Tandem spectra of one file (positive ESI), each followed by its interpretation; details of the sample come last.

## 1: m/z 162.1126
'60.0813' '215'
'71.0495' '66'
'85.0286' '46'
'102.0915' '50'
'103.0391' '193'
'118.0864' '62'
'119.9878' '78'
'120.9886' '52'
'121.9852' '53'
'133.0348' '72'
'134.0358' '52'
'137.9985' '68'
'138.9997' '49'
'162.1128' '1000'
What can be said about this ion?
Composition C7H16NO3+; not identified further. Confidence 1.00. RT 0.3 min.
Fragment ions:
- m/z 162.1128 C7H16NO3+ (precursor)
- m/z 118.0864 C5H12NO2+ (C2H4O lost)
- m/z 103.0391 C4H7O3+ (C3H9N lost)
- m/z 102.0915 C5H12NO+ (C2H4O2 lost)
- m/z 85.0286 C4H5O2+ (C3H11NO lost)
- m/z 71.0495 C4H7O+ (C3H9NO2 lost)
- m/z 60.0813 C3H10N+

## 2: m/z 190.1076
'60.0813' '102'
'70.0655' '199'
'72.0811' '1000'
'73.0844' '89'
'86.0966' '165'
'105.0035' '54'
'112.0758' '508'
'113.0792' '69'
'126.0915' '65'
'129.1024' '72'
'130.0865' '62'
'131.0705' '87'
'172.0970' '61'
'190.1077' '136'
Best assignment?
Composition C8H16NO4+; not identified further. Confidence 0.99. RT 0.3 min.
Fragment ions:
- m/z 190.1077 C8H16NO4+ (precursor)
- m/z 172.0970 C8H14NO3+ (H2O lost)
- m/z 131.0705 C6H11O3+ (C2H5NO lost)
- m/z 130.0865 C6H12NO2+ (C2H4O2 lost)
- m/z 126.0915 C7H12NO+ (CH2O2 + H2O lost)
- m/z 112.0758 C6H10NO+ (C2H6O3 lost)
- m/z 86.0966 C5H12N+
- m/z 72.0811 C4H10N+
- m/z 70.0655 C4H8N+
- m/z 60.0813 C3H10N+

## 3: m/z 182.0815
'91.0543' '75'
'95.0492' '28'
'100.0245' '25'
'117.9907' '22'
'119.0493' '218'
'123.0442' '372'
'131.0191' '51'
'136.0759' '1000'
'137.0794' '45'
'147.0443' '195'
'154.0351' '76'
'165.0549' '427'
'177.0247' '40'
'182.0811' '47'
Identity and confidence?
[M+H]+ of Tyrosine (C9H11NO3); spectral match. NC(Cc1ccc(O)cc1)C(=O)O. Compound class: Carboxylic acids and derivatives. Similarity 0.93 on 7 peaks. RT 0.4 min.
Fragment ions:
- m/z 182.0811 C9H12NO3+ (precursor)
- m/z 165.0549 C9H9O3+ (NH3 lost)
- m/z 147.0443 C9H7O2+ (H2O + NH3 lost)
- m/z 136.0759 C8H10NO+ (CH2O2 lost)
- m/z 123.0442 C7H7O2+ (C2H5NO lost)
- m/z 119.0493 C8H7O+ (CH5NO2 lost)
- m/z 95.0492 C6H7O+ (C3H5NO2 lost)
- m/z 91.0543 C7H7+ (C2H5NO3 lost)

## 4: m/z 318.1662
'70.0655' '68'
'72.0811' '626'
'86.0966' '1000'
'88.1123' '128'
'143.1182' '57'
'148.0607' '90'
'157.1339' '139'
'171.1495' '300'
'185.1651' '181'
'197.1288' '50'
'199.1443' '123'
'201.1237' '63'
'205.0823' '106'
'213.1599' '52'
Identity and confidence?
C13H24N3O6+; most likely C13H23N3O6 as [M+H]+. No structure assigned. Confidence 0.98. RT 0.5 min.
Fragment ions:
- m/z 213.1599 C11H21N2O2+
- m/z 205.0823 C7H13N2O5+
- m/z 201.1237 C9H17N2O3+
- m/z 199.1443 C10H19N2O2+
- m/z 197.1288 C10H17N2O2+
- m/z 185.1651 C10H21N2O+
- m/z 171.1495 C9H19N2O+
- m/z 157.1339 C8H17N2O+
- m/z 148.0607 C5H10NO4+
- m/z 143.1182 C7H15N2O+
- m/z 88.1123 C5H14N+
- m/z 86.0966 C5H12N+
- m/z 72.0811 C4H10N+
- m/z 70.0655 C4H8N+
Candidates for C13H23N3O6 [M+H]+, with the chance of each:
- Ala-Val-Glu, CC(N)C(=O)NC(C(=O)NC(CCC(=O)O)C(=O)O)C(C)C: 9%
- Val-Ala-Glu, CC(NC(=O)C(N)C(C)C)C(=O)NC(CCC(=O)O)C(=O)O: 7%
- Gly-Ile-Glu, CCC(C)C(NC(=O)CN)C(=O)NC(CCC(=O)O)C(=O)O: 3%
- not listed: 81%

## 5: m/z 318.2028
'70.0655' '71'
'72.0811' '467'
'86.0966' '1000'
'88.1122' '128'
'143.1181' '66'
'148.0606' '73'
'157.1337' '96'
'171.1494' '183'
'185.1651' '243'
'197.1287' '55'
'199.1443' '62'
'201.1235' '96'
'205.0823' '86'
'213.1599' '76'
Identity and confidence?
C14H28N3O5+; most likely C14H27N3O5 as [M+H]+. No structure assigned. Class: Polypeptides. Confidence 0.97. RT 0.5 min.
Fragment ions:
- m/z 213.1599 C11H21N2O2+
- m/z 205.0823 C7H13N2O5+
- m/z 201.1235 C9H17N2O3+
- m/z 199.1443 C10H19N2O2+
- m/z 197.1287 C10H17N2O2+
- m/z 185.1651 C10H21N2O+
- m/z 171.1494 C9H19N2O+
- m/z 157.1337 C8H17N2O+
- m/z 148.0606 C5H10NO4+
- m/z 143.1181 C7H15N2O+
- m/z 88.1122 C5H14N+
- m/z 86.0966 C5H12N+
- m/z 72.0811 C4H10N+
- m/z 70.0655 C4H8N+

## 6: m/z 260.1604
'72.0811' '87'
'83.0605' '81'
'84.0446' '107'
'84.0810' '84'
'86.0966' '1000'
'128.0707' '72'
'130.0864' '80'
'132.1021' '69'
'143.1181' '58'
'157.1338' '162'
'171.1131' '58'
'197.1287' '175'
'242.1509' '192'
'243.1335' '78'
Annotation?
C11H22N3O4+; most likely C11H21N3O4 as [M+H]+. No structure assigned. Confidence 0.96. RT 0.5 min.
Fragment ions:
- m/z 243.1335 C11H19N2O4+ (NH3 lost)
- m/z 242.1509 C11H20N3O3+ (H2O lost)
- m/z 197.1287 C10H17N2O2+ (CH5NO2 lost)
- m/z 171.1131 C8H15N2O2+ (C3H7NO2 lost)
- m/z 157.1338 C8H17N2O+
- m/z 143.1181 C7H15N2O+
- m/z 132.1021 C6H14NO2+
- m/z 130.0864 C6H12NO2+
- m/z 128.0707 C6H10NO2+
- m/z 86.0966 C5H12N+
- m/z 84.0810 C5H10N+
- m/z 84.0446 C4H6NO+
- m/z 83.0605 C4H7N2+
- m/z 72.0811 C4H10N+

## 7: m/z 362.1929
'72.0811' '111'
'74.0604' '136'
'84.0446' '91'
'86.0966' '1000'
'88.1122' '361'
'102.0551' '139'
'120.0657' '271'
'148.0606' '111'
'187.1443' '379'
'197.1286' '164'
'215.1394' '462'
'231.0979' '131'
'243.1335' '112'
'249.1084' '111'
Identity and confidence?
C15H28N3O7+; most likely C15H27N3O7 as [M+H]+. No structure assigned. Class: Polypeptides. Confidence 0.97. RT 0.5 min.
Fragment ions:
- m/z 249.1084 C9H17N2O6+
- m/z 243.1335 C11H19N2O4+
- m/z 231.0979 C9H15N2O5+
- m/z 215.1394 C10H19N2O3+
- m/z 197.1286 C10H17N2O2+
- m/z 187.1443 C9H19N2O2+
- m/z 148.0606 C5H10NO4+
- m/z 120.0657 C4H10NO3+
- m/z 102.0551 C4H8NO2+
- m/z 88.1122 C5H14N+
- m/z 86.0966 C5H12N+
- m/z 84.0446 C4H6NO+
- m/z 74.0604 C3H8NO+
- m/z 72.0811 C4H10N+
Candidates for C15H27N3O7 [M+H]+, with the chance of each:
- Leu-Thr-Glu, CC(C)CC(N)C(=O)NC(C(=O)NC(CCC(=O)O)C(=O)O)C(C)O: 12%
- Ile-Thr-Glu, CCC(C)C(N)C(=O)NC(C(=O)NC(CCC(=O)O)C(=O)O)C(C)O: 9%
- not listed: 79%

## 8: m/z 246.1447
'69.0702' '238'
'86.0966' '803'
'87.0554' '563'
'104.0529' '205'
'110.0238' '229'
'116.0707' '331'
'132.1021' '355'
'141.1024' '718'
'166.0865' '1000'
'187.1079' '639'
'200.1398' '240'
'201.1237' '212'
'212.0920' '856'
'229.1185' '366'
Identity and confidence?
C10H20N3O4+; most likely C10H19N3O4 as [M+H]+. No structure assigned. Class: Carboxylic acids and derivatives. Confidence 0.97. RT 0.5 min.
Fragment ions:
- m/z 229.1185 C10H17N2O4+ (NH3 lost)
- m/z 201.1237 C9H17N2O3+ (CH3NO lost)
- m/z 200.1398 C9H18N3O2+ (CH2O2 lost)
- m/z 187.1079 C8H15N2O3+ (C2H5NO lost)
- m/z 166.0865 C9H12NO2+ (CH8N2O2 lost)
- m/z 141.1024 C7H13N2O+
- m/z 132.1021 C6H14NO2+
- m/z 116.0707 C5H10NO2+
- m/z 110.0238 C5H4NO2+
- m/z 87.0554 C3H7N2O+
- m/z 86.0966 C5H12N+
- m/z 69.0702 C5H9+
Candidates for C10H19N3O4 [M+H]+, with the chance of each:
- Asparaginyl-Isoleucine, CCC(C)C(NC(=O)C(N)CC(N)=O)C(=O)O: 18%
- Asn-Leu, CC(C)CC(NC(=O)C(N)CC(N)=O)C(=O)O: 4%
- not listed: 78%

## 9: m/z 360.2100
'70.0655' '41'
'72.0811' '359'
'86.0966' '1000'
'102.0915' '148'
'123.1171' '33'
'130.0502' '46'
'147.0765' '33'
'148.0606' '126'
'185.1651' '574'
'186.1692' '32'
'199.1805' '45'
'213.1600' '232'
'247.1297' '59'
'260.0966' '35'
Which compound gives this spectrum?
C16H30N3O6+; most likely C16H29N3O6 as [M+H]+. No structure assigned. Confidence 0.96. RT 0.6 min.
Fragment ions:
- m/z 247.1297 C10H19N2O5+
- m/z 213.1600 C11H21N2O2+
- m/z 199.1805 C11H23N2O+
- m/z 185.1651 C10H21N2O+
- m/z 148.0606 C5H10NO4+
- m/z 130.0502 C5H8NO3+
- m/z 102.0915 C5H12NO+
- m/z 86.0966 C5H12N+
- m/z 72.0811 C4H10N+
- m/z 70.0655 C4H8N+

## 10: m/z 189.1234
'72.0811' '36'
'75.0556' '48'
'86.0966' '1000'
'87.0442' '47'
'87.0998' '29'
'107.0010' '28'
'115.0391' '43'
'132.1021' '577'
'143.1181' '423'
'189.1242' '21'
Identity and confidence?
C8H17N2O3+; most likely C8H16N2O3 as [M+H]+. No structure assigned. Class: Carboxylic acids and derivatives. Confidence 0.97. RT 0.6 min.
Fragment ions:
- m/z 189.1242 C8H17N2O3+ (precursor)
- m/z 143.1181 C7H15N2O+ (CH2O2 lost)
- m/z 132.1021 C6H14NO2+ (C2H3NO lost)
- m/z 115.0391 C5H7O3+ (C3H10N2 lost)
- m/z 87.0442 C4H7O2+
- m/z 86.0966 C5H12N+
- m/z 75.0556 C2H7N2O+
Candidates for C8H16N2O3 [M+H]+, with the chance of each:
- Gly-Ile, CCC(C)C(NC(=O)CN)C(=O)O: 15%
- Gly-Leu, CC(C)CC(NC(=O)CN)C(=O)O: 12%
- not listed: 73%

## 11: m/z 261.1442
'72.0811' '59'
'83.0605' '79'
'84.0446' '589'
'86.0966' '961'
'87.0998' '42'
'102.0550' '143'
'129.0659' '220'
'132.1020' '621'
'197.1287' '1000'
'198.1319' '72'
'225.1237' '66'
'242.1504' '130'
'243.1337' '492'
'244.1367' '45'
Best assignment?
C11H21N2O5+; most likely C11H20N2O5 as [M+H]+. No structure assigned. Class: Carboxylic acids and derivatives. Confidence 0.99. RT 0.6 min.
Fragment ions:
- m/z 243.1337 C11H19N2O4+ (H2O lost)
- m/z 225.1237 C11H17N2O3+ (2 H2O lost)
- m/z 197.1287 C10H17N2O2+ (CH2O2 + H2O lost)
- m/z 132.1020 C6H14NO2+
- m/z 129.0659 C5H9N2O2+
- m/z 102.0550 C4H8NO2+
- m/z 86.0966 C5H12N+
- m/z 84.0446 C4H6NO+
- m/z 83.0605 C4H7N2+
- m/z 72.0811 C4H10N+
Candidates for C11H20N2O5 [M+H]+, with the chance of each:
- glutamylisoleucine, CCC(C)C(NC(=O)C(N)CCC(=O)O)C(=O)O: 43%
- Glu-Leu, CC(C)CC(NC(=O)C(N)CCC(=O)O)C(=O)O: 3%
- gamma-Glu-Ile, CCC(C)C(NC(=O)CCC(N)C(=O)O)C(=O)O: 3%
- not listed: 51%

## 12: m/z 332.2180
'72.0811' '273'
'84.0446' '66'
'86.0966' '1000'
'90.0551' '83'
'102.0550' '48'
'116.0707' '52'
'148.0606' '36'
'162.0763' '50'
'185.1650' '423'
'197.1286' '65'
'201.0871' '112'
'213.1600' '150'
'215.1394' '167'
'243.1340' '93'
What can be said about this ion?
C15H30N3O5+; most likely C15H29N3O5 as [M+H]+. No structure assigned. Class: Polypeptides. Confidence 0.97. RT 0.6 min.
Fragment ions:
- m/z 243.1340 C11H19N2O4+ (C4H11NO lost)
- m/z 215.1394 C10H19N2O3+
- m/z 213.1600 C11H21N2O2+
- m/z 201.0871 C8H13N2O4+
- m/z 197.1286 C10H17N2O2+
- m/z 185.1650 C10H21N2O+
- m/z 162.0763 C6H12NO4+
- m/z 116.0707 C5H10NO2+
- m/z 102.0550 C4H8NO2+
- m/z 90.0551 C3H8NO2+
- m/z 86.0966 C5H12N+
- m/z 84.0446 C4H6NO+
- m/z 72.0811 C4H10N+
Candidates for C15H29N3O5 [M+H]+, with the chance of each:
- Leu-Val-Thr, CC(C)CC(N)C(=O)NC(C(=O)NC(C(=O)O)C(C)O)C(C)C: 9%
- Val-Leu-Thr, CC(C)CC(NC(=O)C(N)C(C)C)C(=O)NC(C(=O)O)C(C)O: 5%
- Ile-Val-Thr, CCC(C)C(N)C(=O)NC(C(=O)NC(C(=O)O)C(C)O)C(C)C: 4%
- not listed: 82%

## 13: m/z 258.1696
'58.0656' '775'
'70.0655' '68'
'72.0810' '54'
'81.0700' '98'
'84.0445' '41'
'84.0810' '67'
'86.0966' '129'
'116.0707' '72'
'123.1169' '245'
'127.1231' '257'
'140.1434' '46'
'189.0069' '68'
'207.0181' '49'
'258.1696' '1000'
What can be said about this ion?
C13H24NO4+; most likely C13H23NO4 as [M+H]+. No structure assigned. Confidence 0.94. RT 0.7 min.
Fragment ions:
- m/z 258.1696 C13H24NO4+ (precursor)
- m/z 140.1434 C9H18N+
- m/z 123.1169 C9H15+
- m/z 116.0707 C5H10NO2+
- m/z 86.0966 C5H12N+
- m/z 84.0810 C5H10N+
- m/z 84.0445 C4H6NO+
- m/z 81.0700 C6H9+
- m/z 72.0810 C4H10N+
- m/z 70.0655 C4H8N+
- m/z 58.0656 C3H8N+
Candidates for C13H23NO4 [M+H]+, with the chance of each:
- 4-oxo-4-(2,2,6,6-tetramethylpiperidin-4-yl)oxybutanoic acid, CC1(C)CC(OC(=O)CCC(=O)O)CC(C)(C)N1: 49%
- 4-oxo-4-(1,5,6,6-tetramethylpiperidin-2-yl)oxybutanoic acid, CC1CCC(OC(=O)CCC(=O)O)N(C)C1(C)C: 4%
- COC(=O)CC(=O)OC1CC(C)(C)NC(C)(C)C1: 4%
- 4-oxo-4-(2,2,3,3-tetramethylpiperidin-1-yl)oxybutanoic acid, CC1(C)CCCN(OC(=O)CCC(=O)O)C1(C)C: 4%
- not listed: 39%

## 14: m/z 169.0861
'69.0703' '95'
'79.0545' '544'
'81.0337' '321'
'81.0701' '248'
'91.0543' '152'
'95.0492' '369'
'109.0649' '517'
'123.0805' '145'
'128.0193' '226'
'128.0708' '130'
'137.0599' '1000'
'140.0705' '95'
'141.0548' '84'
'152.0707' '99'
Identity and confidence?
Composition C9H13O3+; not identified further. Confidence 1.00. RT 0.8 min.
Fragment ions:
- m/z 141.0548 C7H9O3+ (C2H4 lost)
- m/z 137.0599 C8H9O2+ (CH4O lost)
- m/z 123.0805 C8H11O+ (CH2O2 lost)
- m/z 109.0649 C7H9O+ (C2H4O2 lost)
- m/z 95.0492 C6H7O+ (C3H6O2 lost)
- m/z 91.0543 C7H7+ (C2H6O3 lost)
- m/z 81.0701 C6H9+ (C3H4O3 lost)
- m/z 81.0337 C5H5O+ (C4H8O2 lost)
- m/z 79.0545 C6H7+ (C3H6O3 lost)
- m/z 69.0703 C5H9+

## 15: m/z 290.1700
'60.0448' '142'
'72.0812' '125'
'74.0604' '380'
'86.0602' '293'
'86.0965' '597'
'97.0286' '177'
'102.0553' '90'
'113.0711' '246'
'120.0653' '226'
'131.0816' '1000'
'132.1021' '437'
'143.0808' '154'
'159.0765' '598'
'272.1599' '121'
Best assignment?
C12H24N3O5+; most likely C12H23N3O5 as [M+H]+. No structure assigned. Class: Carboxylic acids and derivatives. Confidence 0.96. RT 0.8 min.
Fragment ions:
- m/z 272.1599 C12H22N3O4+ (H2O lost)
- m/z 159.0765 C6H11N2O3+
- m/z 143.0808 C6H11N2O2+
- m/z 132.1021 C6H14NO2+
- m/z 131.0816 C5H11N2O2+
- m/z 120.0653 C4H10NO3+
- m/z 113.0711 C5H9N2O+
- m/z 102.0553 C4H8NO2+
- m/z 97.0286 C5H5O2+
- m/z 86.0965 C5H12N+
- m/z 86.0602 C4H8NO+
- m/z 74.0604 C3H8NO+
- m/z 72.0812 C4H10N+
- m/z 60.0448 C2H6NO+
Candidates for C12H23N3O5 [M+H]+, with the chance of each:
- Gly-Thr-Leu, CC(C)CC(NC(=O)C(NC(=O)CN)C(C)O)C(=O)O: 14%
- Gly-Thr-Ile, CCC(C)C(NC(=O)C(NC(=O)CN)C(C)O)C(=O)O: 3%
- not listed: 83%

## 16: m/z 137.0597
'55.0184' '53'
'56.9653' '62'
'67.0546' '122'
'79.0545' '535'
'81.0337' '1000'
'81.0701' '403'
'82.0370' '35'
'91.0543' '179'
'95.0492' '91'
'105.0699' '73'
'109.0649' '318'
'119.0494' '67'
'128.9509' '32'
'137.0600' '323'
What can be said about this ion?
Composition C8H9O2+; not identified further. Confidence 1.00. RT 0.8 min.
Fragment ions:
- m/z 137.0600 C8H9O2+ (precursor)
- m/z 119.0494 C8H7O+ (H2O lost)
- m/z 109.0649 C7H9O+ (CO lost)
- m/z 95.0492 C6H7O+ (C2H2O lost)
- m/z 91.0543 C7H7+ (CH2O2 lost)
- m/z 81.0701 C6H9+ (C2O2 lost)
- m/z 81.0337 C5H5O+ (C3H4O lost)
- m/z 79.0545 C6H7+ (C2H2O2 lost)
- m/z 67.0546 C5H7+ (C3H2O2 lost)
- m/z 55.0184 C3H3O+ (C5H6O lost)

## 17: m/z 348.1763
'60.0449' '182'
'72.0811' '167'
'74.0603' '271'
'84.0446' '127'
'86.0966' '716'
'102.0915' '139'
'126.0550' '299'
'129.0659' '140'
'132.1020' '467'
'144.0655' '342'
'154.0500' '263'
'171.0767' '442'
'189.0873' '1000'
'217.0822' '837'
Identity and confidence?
C14H26N3O7+; most likely C14H25N3O7 as [M+H]+. No structure assigned. Confidence 0.97. RT 0.8 min.
Fragment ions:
- m/z 217.0822 C8H13N2O5+
- m/z 189.0873 C7H13N2O4+
- m/z 171.0767 C7H11N2O3+
- m/z 154.0500 C7H8NO3+
- m/z 144.0655 C6H10NO3+
- m/z 132.1020 C6H14NO2+
- m/z 129.0659 C5H9N2O2+
- m/z 126.0550 C6H8NO2+
- m/z 102.0915 C5H12NO+
- m/z 86.0966 C5H12N+
- m/z 84.0446 C4H6NO+
- m/z 74.0603 C3H8NO+
- m/z 72.0811 C4H10N+
- m/z 60.0449 C2H6NO+

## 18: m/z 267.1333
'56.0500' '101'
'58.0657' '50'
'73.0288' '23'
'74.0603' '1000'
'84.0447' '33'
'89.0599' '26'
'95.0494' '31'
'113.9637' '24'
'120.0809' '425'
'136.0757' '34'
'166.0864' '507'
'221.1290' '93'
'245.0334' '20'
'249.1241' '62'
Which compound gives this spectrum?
[M+H]+ of H-Thr-Phe-OH (C13H18N2O4); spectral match. CC(O)C(N)C(=O)NC(Cc1ccccc1)C(=O)O Stereochemistry is not determined. (Carboxylic acids and derivatives). RT 0.9 min.
Fragment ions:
- m/z 249.1241 C13H17N2O3+ (H2O lost)
- m/z 221.1290 C12H17N2O2+ (CH2O2 lost)
- m/z 166.0864 C9H12NO2+ (piece *NC(Cc1ccccc1)C(=O)O)
- m/z 136.0757 C8H10NO+
- m/z 120.0809 C8H10N+ phenylalanine immonium
- m/z 84.0447 C4H6NO+
- m/z 74.0603 C3H8NO+
- m/z 73.0288 C3H5O2+
- m/z 58.0657 C3H8N+
- m/z 56.0500 C3H6N+

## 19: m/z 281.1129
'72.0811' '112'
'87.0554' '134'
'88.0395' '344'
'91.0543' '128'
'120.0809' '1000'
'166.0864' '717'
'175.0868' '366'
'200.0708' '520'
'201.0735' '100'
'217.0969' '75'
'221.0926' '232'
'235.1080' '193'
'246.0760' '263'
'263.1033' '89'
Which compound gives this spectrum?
Putatively Asp-Phe (C13H16N2O5, [M+H]+): NC(CC(=O)O)C(=O)NC(Cc1ccccc1)C(=O)O Stereochemistry is not determined. Compound class: Organic acids and derivatives > Carboxylic acids and derivatives. RT 0.9 min.
Fragment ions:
- m/z 263.1033 C13H15N2O4+ (H2O lost)
- m/z 246.0760 C13H12NO4+ (H2O + NH3 lost)
- m/z 235.1080 C12H15N2O3+ (CH2O2 lost)
- m/z 221.0926 C11H13N2O3+ (piece *C(N)C(=O)NC(Cc1ccccc1)C(=O)O)
- m/z 217.0969 C12H13N2O2+ (CH2O2 + H2O lost)
- m/z 200.0708 C12H10NO2+ (CH7NO3 lost)
- m/z 175.0868 C10H11N2O+
- m/z 166.0864 C9H12NO2+ (piece *NC(Cc1ccccc1)C(=O)O)
- m/z 120.0809 C8H10N+ phenylalanine immonium
- m/z 91.0543 C7H7+ benzyl/tropylium
- m/z 88.0395 C3H6NO2+

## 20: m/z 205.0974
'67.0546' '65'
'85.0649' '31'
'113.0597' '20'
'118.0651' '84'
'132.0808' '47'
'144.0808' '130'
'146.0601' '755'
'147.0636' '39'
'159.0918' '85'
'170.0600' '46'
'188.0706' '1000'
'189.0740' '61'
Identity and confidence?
Level 2: Tryptophan | C11H12N2O2 | [M+H]+ | NC(Cc1c[nH]c2ccccc12)C(=O)O Alternative with the same formula: O=C(O)CNCc1c[nH]c2ccccc12. Compound class: Organoheterocyclic compounds / Indoles and derivatives. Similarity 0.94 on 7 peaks. RT 0.9 min.
Fragment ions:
- m/z 188.0706 C11H10NO2+ (NH3 lost)
- m/z 170.0600 C11H8NO+ (H2O + NH3 lost)
- m/z 159.0918 C10H11N2+ (CH2O2 lost)
- m/z 146.0601 C9H8NO+ (C2H5NO lost)
- m/z 144.0808 C10H10N+ (CH3NO2 lost)
- m/z 132.0808 C9H10N+ (C2H3NO2 lost)
- m/z 118.0651 C8H8N+ (C3H5NO2 lost)

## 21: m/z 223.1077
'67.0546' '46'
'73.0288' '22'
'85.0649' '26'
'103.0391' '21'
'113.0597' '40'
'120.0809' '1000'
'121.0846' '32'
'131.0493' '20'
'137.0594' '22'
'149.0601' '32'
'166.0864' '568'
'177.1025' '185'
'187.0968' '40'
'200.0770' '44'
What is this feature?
Glycyl-L-phenylalanine, C11H14N2O3, [M+H]+, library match (level 2). SMILES c1ccccc1CC(NC(=O)CN)C(=O)O. (Organic acids and derivatives > Carboxylic acids and derivatives). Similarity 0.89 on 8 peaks. RT 1.0 min.
Fragment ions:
- m/z 177.1025 C10H13N2O+ (CH2O2 lost)
- m/z 166.0864 C9H12NO2+ (piece *NC(Cc1ccccc1)C(=O)O)
- m/z 149.0601 C9H9O2+ (piece *C(Cc1ccccc1)C(=O)O)
- m/z 131.0493 C9H7O+ (C2H8N2O2 lost)
- m/z 120.0809 C8H10N+ phenylalanine immonium

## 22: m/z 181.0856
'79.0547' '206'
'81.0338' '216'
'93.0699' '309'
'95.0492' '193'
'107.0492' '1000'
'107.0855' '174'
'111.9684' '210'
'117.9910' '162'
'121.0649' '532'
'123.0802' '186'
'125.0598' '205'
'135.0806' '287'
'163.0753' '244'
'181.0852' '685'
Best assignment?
Composition C10H13O3+; not identified further. Confidence 0.99. RT 1.1 min.
Fragment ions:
- m/z 181.0852 C10H13O3+ (precursor)
- m/z 163.0753 C10H11O2+ (H2O lost)
- m/z 135.0806 C9H11O+ (CH2O2 lost)
- m/z 125.0598 C7H9O2+ (C3H4O lost)
- m/z 123.0802 C8H11O+ (C2H2O2 lost)
- m/z 121.0649 C8H9O+ (C2H4O2 lost)
- m/z 107.0855 C8H11+ (C2H2O3 lost)
- m/z 107.0492 C7H7O+ (C3H6O2 lost)
- m/z 95.0492 C6H7O+ (C4H6O2 lost)
- m/z 93.0699 C7H9+ (C3H4O3 lost)
- m/z 81.0338 C5H5O+
- m/z 79.0547 C6H7+

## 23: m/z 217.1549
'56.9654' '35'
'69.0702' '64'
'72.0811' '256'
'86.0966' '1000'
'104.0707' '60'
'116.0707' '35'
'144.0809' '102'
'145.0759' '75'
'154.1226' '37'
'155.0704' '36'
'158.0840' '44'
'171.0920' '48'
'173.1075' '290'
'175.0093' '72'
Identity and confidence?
C10H21N2O3+; most likely C10H20N2O3 as [M+H]+. No structure assigned. Class: Carboxylic acids and derivatives. Confidence 0.95. RT 1.2 min.
Fragment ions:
- m/z 104.0707 C4H10NO2+
- m/z 86.0966 C5H12N+
- m/z 72.0811 C4H10N+
- m/z 69.0702 C5H9+

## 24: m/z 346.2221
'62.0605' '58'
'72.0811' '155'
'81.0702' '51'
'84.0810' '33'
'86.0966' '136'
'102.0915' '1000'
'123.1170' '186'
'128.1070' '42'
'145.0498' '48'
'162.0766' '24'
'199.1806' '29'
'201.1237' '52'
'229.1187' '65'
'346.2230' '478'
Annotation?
C17H32NO6+; most likely C17H31NO6 as [M+H]+. No structure assigned. Confidence 0.95. RT 1.2 min.
Fragment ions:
- m/z 346.2230 C17H32NO6+ (precursor)
- m/z 145.0498 C6H9O4+
- m/z 128.1070 C7H14NO+
- m/z 123.1170 C9H15+
- m/z 102.0915 C5H12NO+
- m/z 86.0966 C5H12N+
- m/z 81.0702 C6H9+
- m/z 72.0811 C4H10N+
- m/z 62.0605 C2H8NO+
Candidates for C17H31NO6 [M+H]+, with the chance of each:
- CC1(C)CC(OC(=O)CCC(=O)OCCO)CC(C)(C)N1CCO (in silico): 16%
- CC1(C)CC(OCCOC(=O)CCC(=O)O)CC(C)(C)N1CCO (in silico): 5%
- not listed: 79%

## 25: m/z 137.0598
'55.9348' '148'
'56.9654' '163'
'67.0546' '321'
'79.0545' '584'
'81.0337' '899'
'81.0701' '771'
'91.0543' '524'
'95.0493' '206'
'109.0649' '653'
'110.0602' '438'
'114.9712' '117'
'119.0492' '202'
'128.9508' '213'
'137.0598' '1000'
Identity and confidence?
Composition C8H9O2+; not identified further. Confidence 1.00. RT 1.3 min.
Fragment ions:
- m/z 137.0598 C8H9O2+ (precursor)
- m/z 119.0492 C8H7O+ (H2O lost)
- m/z 109.0649 C7H9O+ (CO lost)
- m/z 95.0493 C6H7O+ (C2H2O lost)
- m/z 91.0543 C7H7+ (CH2O2 lost)
- m/z 81.0701 C6H9+ (C2O2 lost)
- m/z 81.0337 C5H5O+ (C3H4O lost)
- m/z 79.0545 C6H7+ (C2H2O2 lost)
- m/z 67.0546 C5H7+ (C3H2O2 lost)

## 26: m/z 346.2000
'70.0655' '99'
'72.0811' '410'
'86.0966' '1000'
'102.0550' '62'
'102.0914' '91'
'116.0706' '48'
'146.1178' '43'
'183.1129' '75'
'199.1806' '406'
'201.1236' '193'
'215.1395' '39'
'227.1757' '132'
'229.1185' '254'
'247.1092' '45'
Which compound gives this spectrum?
C15H28N3O6+; most likely C15H27N3O6 as [M+H]+. No structure assigned. Confidence 0.95. RT 1.3 min.
Fragment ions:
- m/z 247.1092 C13H15N2O3+ (C2H13NO3 lost)
- m/z 229.1185 C10H17N2O4+
- m/z 227.1757 C12H23N2O2+
- m/z 201.1236 C9H17N2O3+
- m/z 199.1806 C11H23N2O+
- m/z 183.1129 C9H15N2O2+
- m/z 146.1178 C7H16NO2+
- m/z 116.0706 C5H10NO2+
- m/z 102.0914 C5H12NO+
- m/z 102.0550 C4H8NO2+
- m/z 86.0966 C5H12N+
- m/z 72.0811 C4H10N+
- m/z 70.0655 C4H8N+

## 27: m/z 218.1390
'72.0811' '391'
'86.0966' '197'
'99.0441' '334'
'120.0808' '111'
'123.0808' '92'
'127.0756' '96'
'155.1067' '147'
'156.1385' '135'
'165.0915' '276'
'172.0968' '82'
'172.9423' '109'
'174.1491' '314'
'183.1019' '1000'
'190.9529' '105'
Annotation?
Composition C10H20NO4+; not identified further. Confidence 1.00. RT 1.4 min.
Fragment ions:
- m/z 183.1019 C10H15O3+ (H2O + NH3 lost)
- m/z 174.1491 C9H20NO2+ (CO2 lost)
- m/z 172.0968 C8H14NO3+ (C2H6O lost)
- m/z 165.0915 C10H13O2+ (2 H2O + NH3 lost)
- m/z 156.1385 C9H18NO+ (CH2O3 lost)
- m/z 155.1067 C9H15O2+ (CH5NO2 lost)
- m/z 127.0756 C7H11O2+ (C3H9NO2 lost)
- m/z 123.0808 C8H11O+ (C2H9NO3 lost)
- m/z 99.0441 C5H7O2+

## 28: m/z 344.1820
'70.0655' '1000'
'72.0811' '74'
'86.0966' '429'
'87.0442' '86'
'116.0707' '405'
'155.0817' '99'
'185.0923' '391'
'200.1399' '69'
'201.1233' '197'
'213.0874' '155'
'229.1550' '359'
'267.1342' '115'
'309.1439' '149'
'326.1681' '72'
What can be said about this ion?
C15H26N3O6+; most likely C15H25N3O6 as [M+H]+. No structure assigned. Confidence 0.95. RT 1.4 min.
Fragment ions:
- m/z 309.1439 C15H21N2O5+ (H2O + NH3 lost)
- m/z 267.1342 C13H19N2O4+ (C2H7NO2 lost)
- m/z 229.1550 C11H21N2O3+
- m/z 213.0874 C9H13N2O4+
- m/z 201.1233 C9H17N2O3+
- m/z 200.1399 C9H18N3O2+
- m/z 185.0923 C8H13N2O3+
- m/z 155.0817 C7H11N2O2+
- m/z 116.0707 C5H10NO2+
- m/z 87.0442 C4H7O2+
- m/z 86.0966 C5H12N+
- m/z 72.0811 C4H10N+
- m/z 70.0655 C4H8N+

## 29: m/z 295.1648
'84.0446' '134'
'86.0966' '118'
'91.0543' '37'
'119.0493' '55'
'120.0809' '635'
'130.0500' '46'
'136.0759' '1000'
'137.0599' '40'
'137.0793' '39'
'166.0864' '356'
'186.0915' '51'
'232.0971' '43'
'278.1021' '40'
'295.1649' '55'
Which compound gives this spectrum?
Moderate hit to H-Tyr-Leu-OH, CC(C)CC(NC(=O)C(N)Cc1ccc(O)cc1)C(=O)O; C15H22N2O4 as [M+H]+. The formula is firmer than the structure. Class: Carboxylic acids and derivatives. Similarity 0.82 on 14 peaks. RT 1.4 min.
Fragment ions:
- m/z 295.1649 C15H23N2O4+ (precursor)
- m/z 166.0864 C9H12NO2+
- m/z 136.0759 C8H10NO+
- m/z 120.0809 C8H10N+
- m/z 119.0493 C8H7O+
- m/z 91.0543 C7H7+
- m/z 86.0966 C5H12N+
- m/z 84.0446 C4H6NO+

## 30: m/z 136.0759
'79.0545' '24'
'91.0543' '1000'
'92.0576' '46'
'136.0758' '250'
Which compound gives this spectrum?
Composition C8H10NO+; not identified further. Confidence 1.00. RT 1.5 min.
Fragment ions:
- m/z 136.0758 C8H10NO+ (precursor)
- m/z 91.0543 C7H7+ (CH3NO lost)

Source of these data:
Source given for the study: environmental samples
Instrument: Q Exactive
Study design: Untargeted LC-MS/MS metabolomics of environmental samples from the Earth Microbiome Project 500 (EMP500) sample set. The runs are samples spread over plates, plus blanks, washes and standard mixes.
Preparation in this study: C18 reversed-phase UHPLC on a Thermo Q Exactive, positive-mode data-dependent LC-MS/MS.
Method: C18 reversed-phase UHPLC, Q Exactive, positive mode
Dataset: EMP 500 Metabolomics
